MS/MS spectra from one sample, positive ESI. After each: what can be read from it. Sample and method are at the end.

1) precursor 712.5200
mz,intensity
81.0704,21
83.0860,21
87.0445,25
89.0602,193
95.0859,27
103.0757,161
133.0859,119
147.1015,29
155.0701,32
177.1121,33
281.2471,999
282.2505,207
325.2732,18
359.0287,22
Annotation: Likely formula C36H70O12 ([M+NH4]+, ion C36H74NO12+). Class: Fatty Acyls. tR 446 s.
Peaks:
  89.0602 C4H9O2+
  103.0757 C5H11O2+
  133.0859 C6H13O3+
  281.2471 C18H33O2+
Possible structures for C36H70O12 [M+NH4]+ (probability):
  CCCCCCC(O)CC=CCCCCCCCC(=O)OCCOCCOCCOCCOCCOCCOCCOCCOCCO (in silico) (0.07)
  CCCCCCC=CCCCCCCCC(=O)OCCOCCOCCOCCOCCOCCOCCOCCOCCOCCO (in silico) (0.03)
  other (0.90)

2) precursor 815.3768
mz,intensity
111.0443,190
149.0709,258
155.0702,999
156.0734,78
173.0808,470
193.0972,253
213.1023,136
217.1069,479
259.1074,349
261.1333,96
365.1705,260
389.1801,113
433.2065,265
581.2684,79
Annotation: No annotation. tR 260 s.

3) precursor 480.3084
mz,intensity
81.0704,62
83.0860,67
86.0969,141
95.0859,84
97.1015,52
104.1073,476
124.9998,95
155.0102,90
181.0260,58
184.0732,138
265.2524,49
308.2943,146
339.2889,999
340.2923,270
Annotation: The ion is C23H47NO7P+. Class: Glycerophospholipids. tR 373 s.
Peaks:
  81.0704 C6H9+
  83.0860 C6H11+
  86.0969 C5H12N+
  95.0859 C7H11+
  97.1015 C7H13+
  104.1073 C5H14NO+
  124.9998 C2H6O4P+
  155.0102 C3H8O5P+
  181.0260 C5H10O5P+
  184.0732 C5H15NO4P+
  265.2524 C18H33O+
  308.2943 C20H38NO+
  339.2889 C21H39O3+

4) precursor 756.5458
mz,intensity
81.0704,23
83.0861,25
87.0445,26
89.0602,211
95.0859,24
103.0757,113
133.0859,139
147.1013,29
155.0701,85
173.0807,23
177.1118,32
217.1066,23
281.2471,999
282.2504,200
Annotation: Likely formula C38H74O13 ([M+NH4]+, ion C38H78NO13+). tR 443 s.
Peaks:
  89.0602 C4H9O2+
  103.0757 C5H11O2+
  133.0859 C6H13O3+
  281.2471 C18H33O2+
Possible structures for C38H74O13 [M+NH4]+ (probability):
  CCCCCCC=CCCCCCCCC(=O)OCCOCCOCCOCCOCCOCCOCCOCCOCCOCCOCCO (in silico) (0.10)
  CCCCCCC(O)CC=CCCCCCCCC(=O)OCCOCCOCCOCCOCCOCCOCCOCCOCCOCCO (in silico) (0.03)
  other (0.87)

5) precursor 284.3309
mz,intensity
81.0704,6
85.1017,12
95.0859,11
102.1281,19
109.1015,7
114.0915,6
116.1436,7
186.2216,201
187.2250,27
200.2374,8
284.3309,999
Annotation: Best ion formula, uncertain: C19H42N+. tR 348 s.
Peaks:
  85.1017 C6H13+
  102.1281 C6H16N+
  186.2216 C12H28N+ (C7H14 lost)
  284.3309 precursor

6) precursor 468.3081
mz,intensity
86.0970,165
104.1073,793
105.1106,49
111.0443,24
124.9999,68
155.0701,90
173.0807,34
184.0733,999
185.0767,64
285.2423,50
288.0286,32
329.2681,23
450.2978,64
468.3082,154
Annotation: LPC 14:0, C22H46NO7P, [M+H]+; lysophosphatidylcholine by its class-specific fragments. tR 325 s.
Peaks:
  86.0970 C5H12N+
  104.1073 C5H14NO+
  124.9999 C2H6O4P+
  184.0733 C5H15NO4P+
  285.2423 C17H33O3+
  450.2978 C22H45NO6P+ (H2O lost)
  468.3082 precursor

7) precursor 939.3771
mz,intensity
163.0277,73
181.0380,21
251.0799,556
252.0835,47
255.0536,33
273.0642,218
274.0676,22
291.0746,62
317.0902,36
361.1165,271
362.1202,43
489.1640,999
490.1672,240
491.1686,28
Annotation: Unknown. tR 201 s.

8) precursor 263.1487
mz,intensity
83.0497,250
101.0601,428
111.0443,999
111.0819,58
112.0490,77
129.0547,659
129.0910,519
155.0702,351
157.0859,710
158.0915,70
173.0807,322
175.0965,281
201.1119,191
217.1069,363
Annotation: Likely formula C12H22O6 ([M+H]+, ion C12H23O6+). Class: Fatty Acyls. tR 259 s.
Peaks:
  83.0497 C5H7O+
  101.0601 C5H9O2+
  111.0443 C6H7O2+
  129.0547 C6H9O3+
  129.0910 C7H13O2+
  157.0859 C8H13O3+
  173.0807 C8H13O4+ (C4H10O2 lost)
  175.0965 C8H15O4+ (C4H8O2 lost)
  201.1119 C10H17O4+ (C2H6O2 lost)
  217.1069 C10H17O5+ (C2H6O lost)
Possible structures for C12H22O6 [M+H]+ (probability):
  CCOC(=O)CCCCC(=O)OCCOCCO (in silico) (0.21)
  other (0.79)

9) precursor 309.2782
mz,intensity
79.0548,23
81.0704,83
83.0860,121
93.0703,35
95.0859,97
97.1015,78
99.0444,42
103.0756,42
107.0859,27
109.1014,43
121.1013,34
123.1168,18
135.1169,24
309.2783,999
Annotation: The ion is C20H37O2+. tR 475 s.
Peaks:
  79.0548 C6H7+
  81.0704 C6H9+
  83.0860 C6H11+
  93.0703 C7H9+
  95.0859 C7H11+
  97.1015 C7H13+
  99.0444 C5H7O2+
  103.0756 C5H11O2+
  107.0859 C8H11+
  109.1014 C8H13+
  121.1013 C9H13+
  123.1168 C9H15+
  135.1169 C10H15+
  309.2783 precursor

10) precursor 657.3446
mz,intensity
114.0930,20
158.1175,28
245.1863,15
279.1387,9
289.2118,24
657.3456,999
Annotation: No confident match or formula. tR 194 s.

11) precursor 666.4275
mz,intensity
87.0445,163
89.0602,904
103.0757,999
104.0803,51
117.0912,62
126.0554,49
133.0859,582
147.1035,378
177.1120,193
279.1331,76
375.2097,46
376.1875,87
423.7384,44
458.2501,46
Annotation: Likely formula C29H60O15 ([M+NH4]+, ion C29H64NO15+). tR 181 s.
Peaks:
  87.0445 C4H7O2+
  89.0602 C4H9O2+
  103.0757 C5H11O2+
  117.0912 C6H13O2+
  133.0859 C6H13O3+
  177.1120 C8H17O4+
Possible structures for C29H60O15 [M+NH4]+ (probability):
  COCCOCCOCCOCCOCCOCCOCCOCCOCCOCCOCCOCCOCCOCCO (0.30)
  other (0.70)

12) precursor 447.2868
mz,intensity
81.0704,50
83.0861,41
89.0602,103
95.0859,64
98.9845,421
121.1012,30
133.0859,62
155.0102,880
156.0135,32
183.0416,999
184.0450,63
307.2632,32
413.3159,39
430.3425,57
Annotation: The ion is C23H44O6P+. Another ion of the same compound would help confirm this. tR 450 s.
Peaks:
  81.0704 C6H9+
  83.0861 C6H11+
  95.0859 C7H11+
  98.9845 H4O4P+
  155.0102 C3H8O5P+
  183.0416 C5H12O5P+

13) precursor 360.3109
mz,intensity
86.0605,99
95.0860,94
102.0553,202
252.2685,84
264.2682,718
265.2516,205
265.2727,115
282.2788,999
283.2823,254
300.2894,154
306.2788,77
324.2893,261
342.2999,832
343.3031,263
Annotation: Tentative: Cer 20:0;O3 (C20H41NO4, [M+H]+). tR 371 s.
Peaks:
  86.0605 C4H8NO+
  95.0860 C7H11+
  102.0553 C4H8NO2+
  252.2685 C17H34N+
  264.2682 C18H34N+ (C2H8O4 lost)
  282.2788 C18H36NO+ (C2H6O3 lost)
  300.2894 C18H38NO2+ (C2H4O2 lost)
  306.2788 C20H36NO+ (3 H2O lost)
  324.2893 C20H38NO2+ (2 H2O lost)
  342.2999 C20H40NO3+ (H2O lost)

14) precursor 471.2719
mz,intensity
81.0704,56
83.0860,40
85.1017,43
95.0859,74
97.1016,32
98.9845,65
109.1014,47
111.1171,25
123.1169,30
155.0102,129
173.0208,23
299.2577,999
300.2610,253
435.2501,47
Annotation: Lipid LPG 15:0 (C21H43O9P, [M+H]+); chains and positions are not fixed. tR 350 s.
Peaks:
  81.0704 C6H9+
  83.0860 C6H11+
  85.1017 C6H13+
  95.0859 C7H11+
  98.9845 H4O4P+
  109.1014 C8H13+
  155.0102 C3H8O5P+
  299.2577 C18H35O3+
  435.2501 C21H40O7P+ (2 H2O lost)

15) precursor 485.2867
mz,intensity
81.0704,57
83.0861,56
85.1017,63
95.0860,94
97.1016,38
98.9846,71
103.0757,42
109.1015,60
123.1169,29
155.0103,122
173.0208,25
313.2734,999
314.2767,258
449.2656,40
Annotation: C22H45O9P, [M+H]+: LPG 16:0 or an isomer (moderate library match). tR 376 s.
Peaks:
  109.1015 C8H13+
  155.0103 C3H8O5P+
  173.0208 C3H10O6P+
  313.2734 C19H37O3+
  449.2656 C22H42O7P+ (2 H2O lost)

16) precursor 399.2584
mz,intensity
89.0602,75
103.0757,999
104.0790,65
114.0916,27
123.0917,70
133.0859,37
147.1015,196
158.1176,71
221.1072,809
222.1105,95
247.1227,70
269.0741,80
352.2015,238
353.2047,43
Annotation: Likely formula C18H38O9 ([M+H]+, ion C18H39O9+). tR 166 s.
Peaks:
  89.0602 C4H9O2+
  103.0757 C5H11O2+
  147.1015 C7H15O3+
Possible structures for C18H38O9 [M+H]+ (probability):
  COCCOCCOCCOCCOCCOCCOCCOCCOC (0.44)
  other (0.56)

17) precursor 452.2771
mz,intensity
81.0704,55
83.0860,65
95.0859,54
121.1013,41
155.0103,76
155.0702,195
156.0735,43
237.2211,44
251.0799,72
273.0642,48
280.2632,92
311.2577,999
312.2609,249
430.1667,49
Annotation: Lipid: LPE 16:1 (C21H42NO7P, [M+H]+). tR 337 s.
Peaks:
  81.0704 C6H9+
  83.0860 C6H11+
  95.0859 C7H11+
  121.1013 C9H13+
  155.0103 C3H8O5P+
  237.2211 C16H29O+
  280.2632 C18H34NO+
  311.2577 C19H35O3+

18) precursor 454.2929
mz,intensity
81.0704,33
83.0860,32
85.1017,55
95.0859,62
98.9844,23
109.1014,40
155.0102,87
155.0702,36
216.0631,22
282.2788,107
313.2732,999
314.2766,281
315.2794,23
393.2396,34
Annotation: [M+H]+ of LPE 16:0, C21H44NO7P (rule-based lipid annotation). tR 362 s.
Peaks:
  85.1017 C6H13+
  95.0859 C7H11+
  109.1014 C8H13+
  155.0102 C3H8O5P+
  282.2788 C18H36NO+
  313.2732 C19H37O3+

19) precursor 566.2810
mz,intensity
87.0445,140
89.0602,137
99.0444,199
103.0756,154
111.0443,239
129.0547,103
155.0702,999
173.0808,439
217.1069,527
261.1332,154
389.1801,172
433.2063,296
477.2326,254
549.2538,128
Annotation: Best formula C25H40O13 as [M+NH4]+; not identified further. tR 260 s.
Peaks:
  87.0445 C4H7O2+
  89.0602 C4H9O2+
  99.0444 C5H7O2+
  103.0756 C5H11O2+
  111.0443 C6H7O2+
  129.0547 C6H9O3+
  173.0808 C8H13O4+
  217.1069 C10H17O5+
  261.1332 C12H21O6+
  389.1801 C18H29O9+
  433.2063 C20H33O10+
  477.2326 C22H37O11+ (C3H7NO2 lost)
  549.2538 C25H41O13+ (NH3 lost)

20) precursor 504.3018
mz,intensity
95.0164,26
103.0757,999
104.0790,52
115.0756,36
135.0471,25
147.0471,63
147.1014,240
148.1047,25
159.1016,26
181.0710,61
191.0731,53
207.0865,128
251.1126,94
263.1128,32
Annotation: Unknown. tR 298 s.

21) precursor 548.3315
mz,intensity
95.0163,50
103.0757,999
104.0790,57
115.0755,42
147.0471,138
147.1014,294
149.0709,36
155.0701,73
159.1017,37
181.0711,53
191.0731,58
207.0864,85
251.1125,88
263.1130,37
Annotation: No annotation. tR 298 s.

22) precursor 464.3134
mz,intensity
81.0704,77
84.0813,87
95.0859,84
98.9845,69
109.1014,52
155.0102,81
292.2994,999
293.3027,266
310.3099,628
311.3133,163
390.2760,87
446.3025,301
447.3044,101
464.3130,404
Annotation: Likely formula C23H46NO6P ([M+H]+, ion C23H47NO6P+). Class: Glycerophospholipids. tR 380 s.
Peaks:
  81.0704 C6H9+
  84.0813 C5H10N+
  95.0859 C7H11+
  98.9845 H4O4P+
  109.1014 C8H13+
  155.0102 C3H8O5P+
  292.2994 C20H38N+
  310.3099 C20H40NO+
  390.2760 C20H41NO4P+ (C3H6O2 lost)
  446.3025 C23H45NO5P+ (H2O lost)
  464.3130 precursor
Possible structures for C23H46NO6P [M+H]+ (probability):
  CCCCCC=CCC=CCCCCCCCCNCCOP(=O)(O)OCC(O)CO (in silico) (0.13)
  other (0.87)

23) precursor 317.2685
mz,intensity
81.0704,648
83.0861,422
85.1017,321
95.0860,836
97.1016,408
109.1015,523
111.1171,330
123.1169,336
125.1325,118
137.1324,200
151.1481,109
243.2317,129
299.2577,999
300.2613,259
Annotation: Lipid MG 15:0 (C18H36O4, [M+H]+); chains and positions are not fixed. tR 341 s.
Peaks:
  81.0704 C6H9+
  83.0861 C6H11+
  85.1017 C6H13+
  95.0860 C7H11+
  97.1016 C7H13+
  109.1015 C8H13+
  111.1171 C8H15+
  123.1169 C9H15+
  125.1325 C9H17+
  137.1324 C10H17+
  151.1481 C11H19+
  243.2317 C15H31O2+ (C3H6O2 lost)
  299.2577 C18H35O3+ (H2O lost)

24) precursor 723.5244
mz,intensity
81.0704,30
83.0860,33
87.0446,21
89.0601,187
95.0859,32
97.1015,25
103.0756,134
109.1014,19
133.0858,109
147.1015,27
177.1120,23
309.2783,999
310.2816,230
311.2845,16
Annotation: The ion is C38H75O12+. Class: Fatty Acyls. tR 489 s.
Peaks:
  89.0601 C4H9O2+
  103.0756 C5H11O2+
  133.0858 C6H13O3+
  309.2783 C20H37O2+

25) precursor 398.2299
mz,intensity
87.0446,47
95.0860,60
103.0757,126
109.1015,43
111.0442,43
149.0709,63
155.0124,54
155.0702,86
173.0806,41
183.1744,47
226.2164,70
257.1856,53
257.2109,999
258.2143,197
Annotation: Fragments are those of a lysophosphatidylethanolamine. Mass fits LPE 12:0, C17H36NO7P, as [M+H]+. The spectrum gives chain length, not branching or attachment site. tR 286 s.
Peaks:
  87.0446 C4H7O2+
  95.0860 C7H11+
  103.0757 C5H11O2+
  109.1015 C8H13+
  111.0442 C6H7O2+
  173.0806 C8H13O4+
  183.1744 C12H23O+
  226.2164 C14H28NO+
  257.2109 C15H29O3+

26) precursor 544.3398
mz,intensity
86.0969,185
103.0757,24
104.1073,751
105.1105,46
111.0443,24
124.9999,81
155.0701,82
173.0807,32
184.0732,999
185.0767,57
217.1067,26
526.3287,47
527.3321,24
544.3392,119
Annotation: Level 3: LPC 20:4 | C28H50NO7P | [M+H]+. tR 351 s.
Peaks:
  86.0969 C5H12N+
  104.1073 C5H14NO+
  124.9999 C2H6O4P+
  184.0732 C5H15NO4P+
  526.3287 C28H49NO6P+ (H2O lost)
  544.3392 precursor

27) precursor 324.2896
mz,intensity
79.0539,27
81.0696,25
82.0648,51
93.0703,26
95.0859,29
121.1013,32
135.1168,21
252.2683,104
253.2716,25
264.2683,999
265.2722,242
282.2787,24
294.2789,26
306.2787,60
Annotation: The ion is C20H38NO2+. Class: Sphingolipids. tR 398 s.
Peaks:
  82.0648 C5H8N+
  252.2683 C17H34N+ (C3H4O2 lost)
  264.2683 C18H34N+ (C2H4O2 lost)
  306.2787 C20H36NO+ (H2O lost)

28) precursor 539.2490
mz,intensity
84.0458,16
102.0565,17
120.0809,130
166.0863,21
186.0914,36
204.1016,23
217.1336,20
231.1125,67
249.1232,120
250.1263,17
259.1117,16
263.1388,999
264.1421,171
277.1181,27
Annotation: The ion is C28H35N4O7+. tR 190 s.
Peaks:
  120.0809 C8H10N+
  231.1125 C13H15N2O2+
  249.1232 C13H17N2O3+
  263.1388 C14H19N2O3+

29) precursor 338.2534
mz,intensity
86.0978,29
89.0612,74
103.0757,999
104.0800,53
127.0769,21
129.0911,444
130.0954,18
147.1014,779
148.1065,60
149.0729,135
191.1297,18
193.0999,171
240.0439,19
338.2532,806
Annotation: The ion is C16H36NO6+. Another ion of the same compound would help confirm this. tR 208 s.
Peaks:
  103.0757 C5H11O2+
  129.0911 C7H13O2+
  147.1014 C7H15O3+
  338.2532 precursor

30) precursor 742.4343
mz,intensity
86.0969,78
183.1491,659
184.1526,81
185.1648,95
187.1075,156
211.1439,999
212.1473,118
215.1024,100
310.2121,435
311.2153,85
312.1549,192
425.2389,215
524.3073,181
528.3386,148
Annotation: Likely formula C34H59N7O11 ([M+H]+, ion C34H60N7O11+). tR 172 s.
Peaks:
  86.0969 C5H12N+
  183.1491 C10H19N2O+
  185.1648 C10H21N2O+
  187.1075 C8H15N2O3+
  211.1439 C11H19N2O2+
  215.1024 C9H15N2O4+

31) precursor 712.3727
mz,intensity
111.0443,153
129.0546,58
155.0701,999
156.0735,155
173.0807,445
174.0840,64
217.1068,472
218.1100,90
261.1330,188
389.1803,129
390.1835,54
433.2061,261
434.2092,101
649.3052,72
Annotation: Formula only (level 4): C38H46FN9O4, [M+H]+. tR 251 s.
Peaks:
  111.0443 C6H7O2+
  129.0546 C6H9O3+
  173.0807 C8H13O4+
  261.1330 C11H15N7O+•
  649.3052 C36H38FN8O3+ (C2H9NO lost)

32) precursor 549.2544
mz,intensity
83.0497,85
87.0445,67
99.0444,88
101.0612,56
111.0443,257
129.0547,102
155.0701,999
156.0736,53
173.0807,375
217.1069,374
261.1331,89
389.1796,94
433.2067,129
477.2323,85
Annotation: Level 4: C25H40O13 | [M+H]+. tR 258 s.
Peaks:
  83.0497 C5H7O+
  87.0445 C4H7O2+
  99.0444 C5H7O2+
  111.0443 C6H7O2+
  129.0547 C6H9O3+
  173.0807 C8H13O4+
  217.1069 C10H17O5+
  261.1331 C12H21O6+
  389.1796 C18H29O9+
  433.2067 C20H33O10+
  477.2323 C22H37O11+ (C3H4O2 lost)

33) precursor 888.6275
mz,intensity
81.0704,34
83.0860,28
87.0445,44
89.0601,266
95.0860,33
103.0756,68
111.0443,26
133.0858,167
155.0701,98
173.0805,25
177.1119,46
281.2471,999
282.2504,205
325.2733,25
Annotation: Formula C48H87O11P ([M+NH4]+), rings plus double bonds: 6. No structure assigned. tR 439 s.
Peaks:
  87.0445 C4H7O2+
  103.0756 C5H11O2+
  281.2471 C18H33O2+

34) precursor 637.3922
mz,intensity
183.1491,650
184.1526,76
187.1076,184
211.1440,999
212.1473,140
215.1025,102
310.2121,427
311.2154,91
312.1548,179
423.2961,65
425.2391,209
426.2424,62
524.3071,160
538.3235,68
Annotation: Likely formula C31H52N6O8 ([M+H]+, ion C31H53N6O8+). tR 174 s.
Peaks:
  183.1491 C10H19N2O+
  187.1076 C8H15N2O3+
  211.1440 C11H19N2O2+
  215.1025 C9H15N2O4+
  425.2391 C20H33N4O6+
  524.3071 C25H42N5O7+
  538.3235 C26H44N5O7+ (C5H9NO lost)

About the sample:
Species: Homo sapiens
MS platform: Q Exactive
Study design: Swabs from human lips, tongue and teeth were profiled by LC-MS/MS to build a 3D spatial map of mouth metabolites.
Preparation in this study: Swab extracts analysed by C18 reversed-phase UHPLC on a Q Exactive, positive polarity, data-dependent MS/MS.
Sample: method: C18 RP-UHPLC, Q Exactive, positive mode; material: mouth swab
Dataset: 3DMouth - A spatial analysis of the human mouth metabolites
